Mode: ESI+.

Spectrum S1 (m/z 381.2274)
69.0702:10[C5H9+] 71.0493:39[C4H7O+] 81.0700:24[C6H9+] 93.0699:11[C7H9+] 95.0856:18[C7H11+] 97.0648:12[C6H9O+] 107.0856:19[C8H11+] 109.1013:17[C8H13+] 111.0805:14[C7H11O+] 119.0854:15[C9H11+] 121.1012:15 123.0442:21[C7H7O2+] 123.1170:20[C9H15+] 125.0961:13[C8H13O+] 133.1014:12[C10H13+] 141.0549:13[C7H9O3+] 145.1011:21[C11H13+] 147.1172:11[C11H15+] 151.0733:18 154.0499:37 187.0756:27[C12H11O2+] 187.1483:19[C14H19+] 189.0917:11[C12H13O2+] 205.1588:14[C14H21O+] 210.1127:29 211.1142:11 217.1228:18[C14H17O2+] 236.1399:15[C14H20O3+•] 272.0678:18 309.1865:11 327.1954:25[C21H27O3+ loss of 3 H2O] 341.1360:49 345.2060:37[C21H29O4+ loss of 2 H2O] 363.2174:94[C21H31O5+ loss of H2O] 364.2173:18 381.2260:100[precursor]
Annotation?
C21H33O6+; most likely C21H32O6 as [M+H]+. No structure assigned. Observed at 3.9 min.

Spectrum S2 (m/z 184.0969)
67.0544:3[C5H7+] 72.0809:6[C4H10N+] 79.0543:2[C6H7+] 81.0700:10[C6H9+] 83.0492:3[C5H7O+] 93.0700:4[C7H9+ loss of C2H5NO3] 95.0857:2[C7H11+ loss of C2H3NO3] 97.0649:4[C6H9O+ loss of C3H5NO2] 100.0394:2[C4H6NO2+ loss of C5H8O] 100.0757:3[C5H10NO+ loss of C4H4O2] 111.0441:2[C6H7O2+ loss of C3H7NO] 111.0805:2[C7H11O+ loss of C2H3NO2] 121.0649:3[C8H9O+ loss of CH5NO2] 121.1013:11 123.0442:2[C7H7O2+ loss of C2H7NO] 123.1169:3 124.0758:2[C7H10NO+ loss of C2H4O2] 125.0236:2[C6H5O3+ loss of C3H9N] 125.0598:28[C7H9O2+ loss of C2H5NO] 139.0755:38[C8H11O2+ loss of CH3NO] 139.1115:2 140.0789:2 141.0549:2[C7H9O3+ loss of C2H5N] 142.0499:8[C6H8NO3+ loss of C3H6] 142.0864:4[C7H12NO2+ loss of C2H2O] 149.0961:3 157.0861:5[C8H13O3+ loss of HCN] 165.0912:3 166.0861:9[C9H12NO2+ loss of H2O] 167.0704:22[C9H11O3+ loss of NH3] 167.1067:8 184.0968:100[precursor]
What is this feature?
The ion is C9H14NO3+. Observed at 4.0 min.

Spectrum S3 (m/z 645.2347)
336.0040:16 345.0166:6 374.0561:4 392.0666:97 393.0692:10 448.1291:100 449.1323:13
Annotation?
Unknown. Observed at 4.0 min.

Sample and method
Organism: Alternaria
Mass spectrometer: Q Exactive
Study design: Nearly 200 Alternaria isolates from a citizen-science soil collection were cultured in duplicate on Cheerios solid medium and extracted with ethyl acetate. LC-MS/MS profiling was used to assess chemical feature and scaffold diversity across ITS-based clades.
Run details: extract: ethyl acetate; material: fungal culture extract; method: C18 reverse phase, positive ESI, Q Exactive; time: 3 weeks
Study: Chemical and Genetic Fungal Diversity
Accession: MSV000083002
